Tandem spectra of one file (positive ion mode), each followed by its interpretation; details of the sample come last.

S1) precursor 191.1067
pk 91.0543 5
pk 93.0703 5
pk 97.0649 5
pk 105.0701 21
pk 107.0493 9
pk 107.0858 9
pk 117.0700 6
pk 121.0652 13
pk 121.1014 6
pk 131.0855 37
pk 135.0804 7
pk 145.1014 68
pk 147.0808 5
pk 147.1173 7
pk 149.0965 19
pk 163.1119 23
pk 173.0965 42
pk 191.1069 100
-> Ion formula C12H15O2+; adduct and structure open. tR 3.0 min.
Peaks: m/z 191.1069 C12H15O2+ precursor; m/z 173.0965 C12H13O+ loss of H2O; m/z 163.1119 C11H15O+ loss of CO; m/z 149.0965 C10H13O+ loss of C2H2O; m/z 147.1173 C11H15+ loss of CO2; m/z 147.0808 C10H11O+ loss of C2H4O; m/z 145.1014 C11H13+ loss of CH2O2; m/z 135.0804 C9H11O+ loss of C3H4O; m/z 131.0855 C10H11+ loss of C2H4O2; m/z 121.1014 C9H13+ loss of C3H2O2; m/z 121.0652 C8H9O+ loss of C4H6O; m/z 117.0700 C9H9+ loss of C3H6O2; m/z 107.0858 C8H11+ loss of C4H4O2; m/z 107.0493 C7H7O+ loss of C5H8O; m/z 105.0701 C8H9+ loss of C4H6O2; m/z 97.0649 C6H9O+ loss of C6H6O; m/z 93.0703 C7H9+ loss of C5H6O2; m/z 91.0543 C7H7+

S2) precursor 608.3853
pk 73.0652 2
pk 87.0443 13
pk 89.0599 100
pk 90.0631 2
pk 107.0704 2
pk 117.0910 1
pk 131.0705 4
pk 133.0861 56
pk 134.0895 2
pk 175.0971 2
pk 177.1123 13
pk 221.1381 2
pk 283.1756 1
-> Level 3: C26H54O14 | [M+NH4]+ | HO-PEG13-OH or isomer | OCCOCCOCCOCCOCCOCCOCCOCCOCCOCCOCCOCCOCCO. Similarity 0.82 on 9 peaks. tR 3.0 min.
Peaks: m/z 221.1381 C10H21O5+; m/z 177.1123 C8H17O4+; m/z 133.0861 C6H13O3+; m/z 117.0910 C6H13O2+; m/z 89.0599 C4H9O2+; m/z 87.0443 C4H7O2+; m/z 73.0652 C4H9O+

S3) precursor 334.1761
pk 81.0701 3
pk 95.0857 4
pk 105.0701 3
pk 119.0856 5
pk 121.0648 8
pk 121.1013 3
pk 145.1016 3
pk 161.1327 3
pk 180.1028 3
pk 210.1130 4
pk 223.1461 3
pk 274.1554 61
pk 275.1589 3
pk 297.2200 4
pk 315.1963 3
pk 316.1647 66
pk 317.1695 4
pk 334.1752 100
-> Ion formula probably C17H24N3O4+. tR 3.0 min.
Peaks: m/z 334.1752 C17H24N3O4+ precursor; m/z 316.1647 C17H22N3O3+ loss of H2O; m/z 274.1554 C15H20N3O2+ loss of C2H4O2; m/z 210.1130 C11H16NO3+; m/z 180.1028 C10H14NO2+; m/z 161.1327 C12H17+; m/z 145.1016 C11H13+; m/z 121.1013 C9H13+; m/z 121.0648 C8H9O+; m/z 119.0856 C9H11+; m/z 105.0701 C8H9+; m/z 95.0857 C7H11+; m/z 81.0701 C6H9+

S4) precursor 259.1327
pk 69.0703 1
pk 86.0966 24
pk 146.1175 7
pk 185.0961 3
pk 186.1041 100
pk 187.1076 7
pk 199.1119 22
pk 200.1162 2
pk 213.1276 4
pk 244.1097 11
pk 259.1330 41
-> The ion is best explained as C16H19O3+. tR 3.0 min.
Peaks: m/z 259.1330 C16H19O3+ precursor; m/z 244.1097 C15H16O3+•; m/z 199.1119 C14H15O+ loss of C2H4O2; m/z 186.1041 C13H14O+•

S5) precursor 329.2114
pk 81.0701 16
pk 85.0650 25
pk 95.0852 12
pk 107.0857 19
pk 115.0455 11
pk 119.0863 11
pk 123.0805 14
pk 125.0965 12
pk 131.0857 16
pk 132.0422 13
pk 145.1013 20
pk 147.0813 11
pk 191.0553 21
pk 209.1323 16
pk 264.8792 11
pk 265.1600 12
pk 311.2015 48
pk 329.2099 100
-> Ion formula C21H29O3+; adduct and structure open. Class: Steroids and steroid derivatives. tR 3.1 min.
Ranked candidates for C21H28O3 [M+H]+: 0.21 CC(=O)C1CCC2C3CC(=O)C4CC(=O)CCC4(C)C3=CCC12C; 0.14 11-Ketoprogesterone, CC(=O)C1CCC2C3CCC4=CC(=O)CCC4(C)C3C(=O)CC12C; 0.08 CC(=O)C1CCC2C3CCC45OC4C(=O)CCC5(C)C3=CCC12C; 0.04 CC(=O)C1CCC2C3C(O)=CC4=CC(=O)CCC4(C)C3CCC12C; 0.04 CC(=O)C1CCC2C3CC4OCC5(CCC(=O)C=C45)C3CCC12C; 0.49 something else
Peaks: m/z 329.2099 C21H29O3+ precursor; m/z 311.2015 C21H27O2+ loss of H2O; m/z 265.1600 C19H21O+ loss of C2H8O2; m/z 209.1323 C16H17+; m/z 147.0813 C10H11O+; m/z 145.1013 C11H13+; m/z 131.0857 C10H11+; m/z 125.0965 C8H13O+; m/z 123.0805 C8H11O+; m/z 119.0863 C9H11+; m/z 107.0857 C8H11+; m/z 95.0852 C7H11+; m/z 85.0650 C5H9O+; m/z 81.0701 C6H9+

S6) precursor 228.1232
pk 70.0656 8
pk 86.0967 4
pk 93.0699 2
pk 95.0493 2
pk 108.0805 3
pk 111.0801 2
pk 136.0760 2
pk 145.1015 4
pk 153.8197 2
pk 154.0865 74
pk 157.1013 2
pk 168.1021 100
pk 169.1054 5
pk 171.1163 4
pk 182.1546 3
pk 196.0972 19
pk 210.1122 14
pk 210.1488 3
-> Ion C11H18NO4+, likely [M+H]+ of C11H17NO4; structure open. tR 3.1 min.
Peaks: m/z 210.1122 C11H16NO3+ loss of H2O; m/z 196.0972 C10H14NO3+ loss of CH4O; m/z 168.1021 C9H14NO2+ loss of C2H4O2; m/z 154.0865 C8H12NO2+ loss of C3H6O2; m/z 86.0967 C5H12N+; m/z 70.0656 C4H8N+

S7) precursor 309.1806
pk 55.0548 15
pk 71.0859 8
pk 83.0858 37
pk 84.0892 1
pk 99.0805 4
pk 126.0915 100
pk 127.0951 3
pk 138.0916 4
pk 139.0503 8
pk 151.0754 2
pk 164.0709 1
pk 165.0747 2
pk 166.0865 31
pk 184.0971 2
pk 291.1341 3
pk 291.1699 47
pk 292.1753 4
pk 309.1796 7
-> Ion formula probably C16H25N2O4+. Another ion of the same compound would help confirm this. tR 3.1 min.
Peaks: m/z 309.1796 C16H25N2O4+ precursor; m/z 291.1699 C16H23N2O3+ loss of H2O; m/z 166.0865 C9H12NO2+; m/z 139.0503 C6H7N2O2+; m/z 138.0916 C8H12NO+; m/z 126.0915 C7H12NO+; m/z 99.0805 C6H11O+; m/z 83.0858 C6H11+; m/z 71.0859 C5H11+; m/z 55.0548 C4H7+

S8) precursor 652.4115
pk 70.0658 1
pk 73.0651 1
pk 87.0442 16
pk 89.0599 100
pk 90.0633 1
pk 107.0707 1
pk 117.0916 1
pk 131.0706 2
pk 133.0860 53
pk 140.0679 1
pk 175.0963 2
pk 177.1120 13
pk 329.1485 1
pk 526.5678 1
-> Formula C28H58O15, ion [M+NH4]+. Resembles HO-PEG14-OH (C(COCCOCCOCCOCCOCCO)OCCOCCOCCOCCOCCOCCOCCOCCO) but not peak for peak; possibly an isomer. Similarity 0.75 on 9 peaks. tR 3.1 min.
Peaks: m/z 177.1120 C8H17O4+; m/z 175.0963 C8H15O4+; m/z 133.0860 C6H13O3+; m/z 131.0706 C6H11O3+; m/z 117.0916 C6H13O2+; m/z 89.0599 C4H9O2+; m/z 87.0442 C4H7O2+; m/z 73.0651 C4H9O+

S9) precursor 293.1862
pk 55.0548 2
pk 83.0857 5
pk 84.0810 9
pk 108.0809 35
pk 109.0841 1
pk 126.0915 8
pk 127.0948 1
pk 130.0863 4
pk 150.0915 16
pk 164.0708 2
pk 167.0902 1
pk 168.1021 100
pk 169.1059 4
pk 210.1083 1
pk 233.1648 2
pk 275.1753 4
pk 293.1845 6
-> Ion formula C16H25N2O3+; adduct and structure open. tR 3.1 min.
Peaks: m/z 293.1845 C16H25N2O3+ precursor; m/z 275.1753 C16H23N2O2+ loss of H2O; m/z 168.1021 C9H14NO2+; m/z 150.0915 C9H12NO+; m/z 126.0915 C7H12NO+; m/z 108.0809 C7H10N+; m/z 84.0810 C5H10N+; m/z 83.0857 C6H11+

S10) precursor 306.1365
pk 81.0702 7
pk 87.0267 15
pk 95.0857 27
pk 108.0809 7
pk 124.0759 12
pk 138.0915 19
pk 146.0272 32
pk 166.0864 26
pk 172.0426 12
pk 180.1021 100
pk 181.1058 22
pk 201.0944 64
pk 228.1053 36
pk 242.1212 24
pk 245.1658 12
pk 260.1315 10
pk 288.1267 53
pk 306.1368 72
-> Ion C13H24NO5S+, likely [M+H]+ of C13H23NO5S; structure open. Class: Carboxylic acids and derivatives. tR 3.1 min.
Peaks: m/z 306.1368 C13H24NO5S+ precursor; m/z 288.1267 C13H22NO4S+ loss of H2O; m/z 260.1315 C12H22NO3S+ loss of CH2O2; m/z 242.1212 C12H20NO2S+ loss of CH2O2 + H2O; m/z 228.1053 C11H18NO2S+ loss of C2H6O3; m/z 201.0944 C10H17O2S+; m/z 180.1021 C10H14NO2+; m/z 172.0426 C7H10NO2S+; m/z 166.0864 C9H12NO2+; m/z 146.0272 C5H8NO2S+; m/z 138.0915 C8H12NO+; m/z 124.0759 C7H10NO+; m/z 108.0809 C7H10N+; m/z 95.0857 C7H11+; m/z 87.0267 C4H7S+; m/z 81.0702 C6H9+

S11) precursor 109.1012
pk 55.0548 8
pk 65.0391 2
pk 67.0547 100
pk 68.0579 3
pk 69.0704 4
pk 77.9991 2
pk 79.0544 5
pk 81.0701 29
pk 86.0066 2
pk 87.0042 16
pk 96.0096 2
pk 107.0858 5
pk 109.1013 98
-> Ion formula C8H13+; adduct and structure open. Possibly formed in the source. tR 3.2 min.
Peaks: m/z 109.1013 C8H13+ precursor; m/z 81.0701 C6H9+ loss of C2H4; m/z 79.0544 C6H7+ loss of C2H6; m/z 69.0704 C5H9+ loss of C3H4; m/z 67.0547 C5H7+ loss of C3H6; m/z 55.0548 C4H7+ loss of C4H6

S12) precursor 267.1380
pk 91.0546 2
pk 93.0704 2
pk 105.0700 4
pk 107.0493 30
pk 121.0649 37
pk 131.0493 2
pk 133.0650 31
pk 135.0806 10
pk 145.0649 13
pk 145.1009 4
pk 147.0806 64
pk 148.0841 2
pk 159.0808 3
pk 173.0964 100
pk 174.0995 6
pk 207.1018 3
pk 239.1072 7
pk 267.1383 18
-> Ion formula C18H19O2+; adduct and structure open. tR 3.2 min.
Peaks: m/z 267.1383 C18H19O2+ precursor; m/z 239.1072 C16H15O2+ loss of C2H4; m/z 173.0964 C12H13O+ loss of C6H6O; m/z 147.0806 C10H11O+; m/z 145.0649 C10H9O+; m/z 135.0806 C9H11O+; m/z 133.0650 C9H9O+; m/z 121.0649 C8H9O+; m/z 107.0493 C7H7O+

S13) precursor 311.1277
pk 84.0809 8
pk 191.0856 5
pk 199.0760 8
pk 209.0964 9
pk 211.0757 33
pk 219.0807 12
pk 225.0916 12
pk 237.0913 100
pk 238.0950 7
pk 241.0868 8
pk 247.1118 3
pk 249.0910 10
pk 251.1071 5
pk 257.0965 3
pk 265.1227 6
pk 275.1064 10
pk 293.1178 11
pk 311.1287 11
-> Ion formula C19H19O4+; adduct and structure open. tR 3.2 min.
Peaks: m/z 311.1287 C19H19O4+ precursor; m/z 293.1178 C19H17O3+ loss of H2O; m/z 275.1064 C19H15O2+ loss of 2 H2O; m/z 265.1227 C18H17O2+ loss of CH2O2; m/z 251.1071 C17H15O2+ loss of C2H4O2; m/z 249.0910 C17H13O2+ loss of C2H6O2; m/z 241.0868 C15H13O3+ loss of C4H6O; m/z 237.0913 C16H13O2+ loss of C3H6O2; m/z 225.0916 C15H13O2+ loss of C4H6O2; m/z 219.0807 C16H11O+ loss of C3H8O3; m/z 211.0757 C14H11O2+; m/z 209.0964 C15H13O+; m/z 199.0760 C13H11O2+; m/z 191.0856 C15H11+

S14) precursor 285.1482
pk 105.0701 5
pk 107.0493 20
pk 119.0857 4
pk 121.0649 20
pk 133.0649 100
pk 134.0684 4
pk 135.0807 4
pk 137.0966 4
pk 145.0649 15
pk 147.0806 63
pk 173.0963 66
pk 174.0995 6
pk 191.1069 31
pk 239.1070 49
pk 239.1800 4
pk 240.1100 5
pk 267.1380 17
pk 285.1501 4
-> Ion formula C18H21O3+; adduct and structure open. tR 3.2 min.
Peaks: m/z 285.1501 C18H21O3+ precursor; m/z 267.1380 C18H19O2+ loss of H2O; m/z 239.1070 C16H15O2+ loss of C2H6O; m/z 191.1069 C12H15O2+ loss of C6H6O; m/z 173.0963 C12H13O+; m/z 147.0806 C10H11O+; m/z 145.0649 C10H9O+; m/z 137.0966 C9H13O+; m/z 135.0807 C9H11O+; m/z 133.0649 C9H9O+; m/z 121.0649 C8H9O+; m/z 107.0493 C7H7O+; m/z 105.0701 C8H9+

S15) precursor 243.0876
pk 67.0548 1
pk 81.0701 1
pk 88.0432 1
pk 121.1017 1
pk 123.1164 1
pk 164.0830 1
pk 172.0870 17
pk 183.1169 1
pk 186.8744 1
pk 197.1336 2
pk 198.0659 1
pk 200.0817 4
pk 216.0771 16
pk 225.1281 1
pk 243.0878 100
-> lumichrome, Cc1cc2nc3[nH]c(=O)[nH]c(=O)c3nc2cc1C; C12H10N4O2, [M+H]+. No standard was run. Class: Pteridines and derivatives. tR 3.2 min.
Ranked candidates for C12H10N4O2 [M+H]+: 0.91 lumichrome, Cc1cc2nc3[nH]c(=O)[nH]c(=O)c3nc2cc1C; 0.09 something else
Peaks: m/z 243.0878 C12H11N4O2+ precursor; m/z 216.0771 C11H10N3O2+ loss of HCN; m/z 200.0817 C11H10N3O+ loss of HNCO; m/z 198.0659 C11H8N3O+ loss of CH3NO; m/z 172.0870 C10H10N3+ loss of C2HNO2; m/z 67.0548 C5H7+

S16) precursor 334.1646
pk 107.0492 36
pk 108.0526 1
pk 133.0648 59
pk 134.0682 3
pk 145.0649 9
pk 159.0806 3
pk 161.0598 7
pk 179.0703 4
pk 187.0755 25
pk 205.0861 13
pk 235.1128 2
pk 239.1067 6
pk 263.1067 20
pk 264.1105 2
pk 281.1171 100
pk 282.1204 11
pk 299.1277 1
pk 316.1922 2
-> Ion C18H24NO5+, likely [M+NH4]+ of C18H20O5; structure open. tR 3.2 min.
Peaks: m/z 281.1171 C18H17O3+ loss of 2 H2O + NH3; m/z 263.1067 C18H15O2+ loss of H9NO3; m/z 239.1067 C16H15O2+ loss of C2H9NO3; m/z 205.0861 C12H13O3+; m/z 187.0755 C12H11O2+; m/z 161.0598 C10H9O2+; m/z 145.0649 C10H9O+; m/z 133.0648 C9H9O+; m/z 107.0492 C7H7O+

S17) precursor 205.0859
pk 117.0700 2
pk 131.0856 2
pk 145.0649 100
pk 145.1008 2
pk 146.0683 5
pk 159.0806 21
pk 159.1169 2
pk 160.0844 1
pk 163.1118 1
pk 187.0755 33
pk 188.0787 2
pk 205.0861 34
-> Ion formula C12H13O3+; adduct and structure open. tR 3.3 min.
Peaks: m/z 205.0861 C12H13O3+ precursor; m/z 187.0755 C12H11O2+ loss of H2O; m/z 159.0806 C11H11O+ loss of CH2O2; m/z 145.0649 C10H9O+ loss of C2H4O2

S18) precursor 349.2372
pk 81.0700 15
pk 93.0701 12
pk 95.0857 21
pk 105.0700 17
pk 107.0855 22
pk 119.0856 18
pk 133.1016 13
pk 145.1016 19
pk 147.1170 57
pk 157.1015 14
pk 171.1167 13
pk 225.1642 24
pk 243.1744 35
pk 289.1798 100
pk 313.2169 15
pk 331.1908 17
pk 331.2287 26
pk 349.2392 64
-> Ion formula C21H33O4+; adduct and structure open. tR 3.3 min.
Peaks: m/z 349.2392 C21H33O4+ precursor; m/z 313.2169 C21H29O2+ loss of 2 H2O; m/z 289.1798 C18H25O3+ loss of C3H8O; m/z 243.1744 C17H23O+; m/z 171.1167 C13H15+; m/z 157.1015 C12H13+; m/z 147.1170 C11H15+; m/z 145.1016 C11H13+; m/z 133.1016 C10H13+; m/z 119.0856 C9H11+; m/z 107.0855 C8H11+; m/z 105.0700 C8H9+; m/z 95.0857 C7H11+; m/z 93.0701 C7H9+; m/z 81.0700 C6H9+

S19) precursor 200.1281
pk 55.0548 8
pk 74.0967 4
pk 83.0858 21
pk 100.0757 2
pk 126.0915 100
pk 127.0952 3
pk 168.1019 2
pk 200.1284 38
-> Ion formula C10H18NO3+; adduct and structure open. tR 3.3 min.
Peaks: m/z 200.1284 C10H18NO3+ precursor; m/z 126.0915 C7H12NO+ loss of C3H6O2; m/z 83.0858 C6H11+; m/z 55.0548 C4H7+

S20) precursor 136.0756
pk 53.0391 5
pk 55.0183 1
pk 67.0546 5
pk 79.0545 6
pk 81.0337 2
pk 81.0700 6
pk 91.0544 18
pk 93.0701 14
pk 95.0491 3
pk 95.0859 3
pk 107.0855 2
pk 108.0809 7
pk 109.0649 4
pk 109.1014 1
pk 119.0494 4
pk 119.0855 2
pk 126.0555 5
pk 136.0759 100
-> Ion formula C8H10NO+; adduct and structure open. tR 3.3 min.
Peaks: m/z 136.0759 C8H10NO+ precursor; m/z 119.0494 C8H7O+ loss of NH3; m/z 109.0649 C7H9O+ loss of HCN; m/z 108.0809 C7H10N+ loss of CO; m/z 95.0491 C6H7O+ loss of C2H3N; m/z 93.0701 C7H9+ loss of HNCO; m/z 91.0544 C7H7+ loss of CH3NO; m/z 81.0700 C6H9+ loss of C2HNO; m/z 81.0337 C5H5O+ loss of C3H5N; m/z 79.0545 C6H7+ loss of C2H3NO; m/z 67.0546 C5H7+ loss of C3H3NO; m/z 55.0183 C3H3O+ loss of C5H7N; m/z 53.0391 C4H5+ loss of C4H5NO

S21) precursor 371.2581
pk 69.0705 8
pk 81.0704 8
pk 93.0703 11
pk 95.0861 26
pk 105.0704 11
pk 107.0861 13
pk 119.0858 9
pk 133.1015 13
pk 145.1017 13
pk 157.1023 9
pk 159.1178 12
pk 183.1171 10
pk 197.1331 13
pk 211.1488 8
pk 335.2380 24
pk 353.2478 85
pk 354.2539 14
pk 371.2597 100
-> Ion C24H35O3+, likely [M+H-2H2O]+ of C24H38O5; structure open. Class: Steroids and steroid derivatives. tR 3.3 min.
Ranked candidates for C24H38O5 [M+H-2H2O]+: 0.12 CC(CCC(=O)O)C1CCC2C3C(=CC(O)C12C)C1(C)CCC(O)CC1CC3O; 0.10 CC(CCC(=O)O)C1CCC2C3C(=O)C(O)C4CC(O)CCC4(C)C3CCC12C; 0.03 CC(CCC(=O)O)C1CCC2C3C(O)C=C4CC(O)CCC4(C)C3C(O)CC12C; 0.75 something else
Peaks: m/z 371.2597 C24H35O3+ precursor; m/z 353.2478 C24H33O2+ loss of H2O; m/z 335.2380 C24H31O+ loss of 2 H2O; m/z 211.1488 C16H19+; m/z 197.1331 C15H17+; m/z 183.1171 C14H15+; m/z 159.1178 C12H15+; m/z 157.1023 C12H13+; m/z 145.1017 C11H13+; m/z 133.1015 C10H13+; m/z 119.0858 C9H11+; m/z 107.0861 C8H11+; m/z 105.0704 C8H9+; m/z 95.0861 C7H11+; m/z 93.0703 C7H9+; m/z 81.0704 C6H9+; m/z 69.0705 C5H9+

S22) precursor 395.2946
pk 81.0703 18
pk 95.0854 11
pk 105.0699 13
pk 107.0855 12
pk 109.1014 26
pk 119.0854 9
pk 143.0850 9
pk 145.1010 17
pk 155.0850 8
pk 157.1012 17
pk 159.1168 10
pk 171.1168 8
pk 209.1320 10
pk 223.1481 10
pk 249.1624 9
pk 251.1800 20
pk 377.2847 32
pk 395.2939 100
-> Ion formula C27H39O2+; adduct and structure open. tR 3.4 min.
Peaks: m/z 395.2939 C27H39O2+ precursor; m/z 377.2847 C27H37O+ loss of H2O; m/z 251.1800 C19H23+; m/z 223.1481 C17H19+; m/z 209.1320 C16H17+; m/z 171.1168 C13H15+; m/z 159.1168 C12H15+; m/z 157.1012 C12H13+; m/z 155.0850 C12H11+; m/z 145.1010 C11H13+; m/z 143.0850 C11H11+; m/z 119.0854 C9H11+; m/z 109.1014 C8H13+; m/z 107.0855 C8H11+; m/z 105.0699 C8H9+; m/z 95.0854 C7H11+; m/z 81.0703 C6H9+

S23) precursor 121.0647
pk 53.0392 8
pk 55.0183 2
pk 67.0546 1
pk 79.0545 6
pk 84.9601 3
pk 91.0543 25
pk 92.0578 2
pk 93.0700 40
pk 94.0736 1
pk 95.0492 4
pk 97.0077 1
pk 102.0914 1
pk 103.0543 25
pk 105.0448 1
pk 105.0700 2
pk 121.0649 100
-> Ion formula C8H9O+; adduct and structure open. Class: Benzene and substituted derivatives. tR 3.4 min.
Peaks: m/z 121.0649 C8H9O+ precursor; m/z 103.0543 C8H7+ loss of H2O; m/z 95.0492 C6H7O+ loss of C2H2; m/z 93.0700 C7H9+ loss of CO; m/z 91.0543 C7H7+ loss of CH2O; m/z 79.0545 C6H7+ loss of C2H2O; m/z 55.0183 C3H3O+ loss of C5H6; m/z 53.0392 C4H5+ loss of C4H4O

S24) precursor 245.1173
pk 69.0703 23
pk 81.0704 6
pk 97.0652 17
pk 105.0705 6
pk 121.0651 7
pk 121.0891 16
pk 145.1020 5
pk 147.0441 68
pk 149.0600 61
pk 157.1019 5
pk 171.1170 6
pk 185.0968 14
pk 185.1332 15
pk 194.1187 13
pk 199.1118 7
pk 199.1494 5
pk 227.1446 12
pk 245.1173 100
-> Ion formula C15H17O3+; adduct and structure open. tR 3.4 min.
Peaks: m/z 245.1173 C15H17O3+ precursor; m/z 199.1118 C14H15O+ loss of CH2O2; m/z 185.0968 C13H13O+ loss of C2H4O2; m/z 171.1170 C13H15+ loss of C2H2O3; m/z 157.1019 C12H13+ loss of C3H4O3; m/z 149.0600 C9H9O2+ loss of C6H8O; m/z 147.0441 C9H7O2+ loss of C6H10O; m/z 145.1020 C11H13+; m/z 121.0651 C8H9O+; m/z 105.0705 C8H9+; m/z 97.0652 C6H9O+; m/z 81.0704 C6H9+; m/z 69.0703 C5H9+

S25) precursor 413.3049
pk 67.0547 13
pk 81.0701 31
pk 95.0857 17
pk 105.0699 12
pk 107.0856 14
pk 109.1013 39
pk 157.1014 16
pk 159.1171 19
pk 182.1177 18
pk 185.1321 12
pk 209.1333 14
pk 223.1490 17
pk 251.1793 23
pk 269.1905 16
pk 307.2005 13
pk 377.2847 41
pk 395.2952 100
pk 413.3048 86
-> Ion formula C27H41O3+; adduct and structure open. Class: Steroids and steroid derivatives. tR 3.4 min.
Peaks: m/z 413.3048 C27H41O3+ precursor; m/z 395.2952 C27H39O2+ loss of H2O; m/z 377.2847 C27H37O+ loss of 2 H2O; m/z 269.1905 C19H25O+; m/z 251.1793 C19H23+; m/z 223.1490 C17H19+; m/z 209.1333 C16H17+; m/z 185.1321 C14H17+; m/z 159.1171 C12H15+; m/z 157.1014 C12H13+; m/z 109.1013 C8H13+; m/z 107.0856 C8H11+; m/z 105.0699 C8H9+; m/z 95.0857 C7H11+; m/z 81.0701 C6H9+; m/z 67.0547 C5H7+

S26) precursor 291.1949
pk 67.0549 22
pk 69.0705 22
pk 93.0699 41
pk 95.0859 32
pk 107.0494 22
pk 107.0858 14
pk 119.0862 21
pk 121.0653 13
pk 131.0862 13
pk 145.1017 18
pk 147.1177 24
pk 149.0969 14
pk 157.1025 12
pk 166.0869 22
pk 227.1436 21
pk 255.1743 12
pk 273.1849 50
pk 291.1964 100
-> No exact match. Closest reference: FA 18:2;O3 ([M+H-2H2O]+ 293.2111), shifted by -2.0157 (-H2). (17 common, 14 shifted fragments) Ion formula C18H27O3+. The scaffold is a hypothesis. tR 3.4 min.
Peaks: m/z 291.1964 C18H27O3+ precursor; m/z 273.1849 C18H25O2+ loss of H2O; m/z 255.1743 C18H23O+ loss of 2 H2O; m/z 149.0969 C10H13O+; m/z 147.1177 C11H15+; m/z 145.1017 C11H13+; m/z 131.0862 C10H11+; m/z 121.0653 C8H9O+; m/z 119.0862 C9H11+; m/z 107.0858 C8H11+; m/z 107.0494 C7H7O+; m/z 95.0859 C7H11+; m/z 93.0699 C7H9+; m/z 69.0705 C5H9+; m/z 67.0549 C5H7+

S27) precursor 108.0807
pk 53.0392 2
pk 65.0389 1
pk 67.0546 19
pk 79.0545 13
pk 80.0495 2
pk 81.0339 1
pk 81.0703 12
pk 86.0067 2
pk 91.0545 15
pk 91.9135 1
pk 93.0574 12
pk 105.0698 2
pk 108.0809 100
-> Ion formula C7H10N+; adduct and structure open. tR 3.4 min.
Peaks: m/z 108.0809 C7H10N+ precursor; m/z 93.0574 C6H7N+•; m/z 91.0545 C7H7+ loss of NH3; m/z 81.0703 C6H9+ loss of HCN; m/z 80.0495 C5H6N+ loss of C2H4; m/z 79.0545 C6H7+ loss of CH3N; m/z 67.0546 C5H7+ loss of C2H3N; m/z 65.0389 C5H5+ loss of C2H5N; m/z 53.0392 C4H5+ loss of C3H5N

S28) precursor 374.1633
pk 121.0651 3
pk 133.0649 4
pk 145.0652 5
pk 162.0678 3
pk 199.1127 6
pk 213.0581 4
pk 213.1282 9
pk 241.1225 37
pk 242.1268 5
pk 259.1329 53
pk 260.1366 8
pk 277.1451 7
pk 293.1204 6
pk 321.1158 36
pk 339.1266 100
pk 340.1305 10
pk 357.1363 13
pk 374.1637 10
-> Ion C17H28NO6S+, likely [M+NH4]+ of C17H24O6S; structure open. tR 3.5 min.
Peaks: m/z 374.1637 C17H28NO6S+ precursor; m/z 357.1363 C17H25O6S+ loss of NH3; m/z 339.1266 C17H23O5S+ loss of H2O + NH3; m/z 321.1158 C17H21O4S+ loss of 2 H2O + NH3; m/z 293.1204 C16H21O3S+ loss of CH7NO3; m/z 259.1329 C16H19O3+; m/z 241.1225 C16H17O2+; m/z 213.1282 C15H17O+; m/z 213.0581 C10H13O3S+; m/z 199.1127 C14H15O+; m/z 145.0652 C10H9O+

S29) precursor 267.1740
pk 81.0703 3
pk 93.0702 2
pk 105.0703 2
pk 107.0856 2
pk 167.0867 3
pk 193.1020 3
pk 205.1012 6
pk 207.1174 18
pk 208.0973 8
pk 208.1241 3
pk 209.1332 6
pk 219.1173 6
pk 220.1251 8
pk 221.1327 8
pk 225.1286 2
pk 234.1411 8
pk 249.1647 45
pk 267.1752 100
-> Ion formula C19H23O+; adduct and structure open. tR 3.5 min.
Peaks: m/z 267.1752 C19H23O+ precursor; m/z 249.1647 C19H21+ loss of H2O; m/z 234.1411 C18H18+•; m/z 225.1286 C16H17O+ loss of C3H6; m/z 221.1327 C17H17+ loss of C2H6O; m/z 220.1251 C17H16+•; m/z 219.1173 C17H15+ loss of C2H8O; m/z 209.1332 C16H17+ loss of C3H6O; m/z 207.1174 C16H15+ loss of C3H8O; m/z 205.1012 C16H13+ loss of C3H10O; m/z 193.1020 C15H13+ loss of C4H10O; m/z 167.0867 C13H11+; m/z 107.0856 C8H11+; m/z 105.0703 C8H9+; m/z 93.0702 C7H9+; m/z 81.0703 C6H9+

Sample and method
Species: Rattus norvegicus
Mass spectrometer: Q Exactive
Study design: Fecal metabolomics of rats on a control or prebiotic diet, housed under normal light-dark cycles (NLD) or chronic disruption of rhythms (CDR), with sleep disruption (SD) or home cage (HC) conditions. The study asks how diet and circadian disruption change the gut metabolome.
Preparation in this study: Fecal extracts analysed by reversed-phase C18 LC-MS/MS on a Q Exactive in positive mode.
Setting: normal light-dark cycle
Treatment: prebiotic diet
Material: feces
Dataset: ONR Primary - Rat - fecal
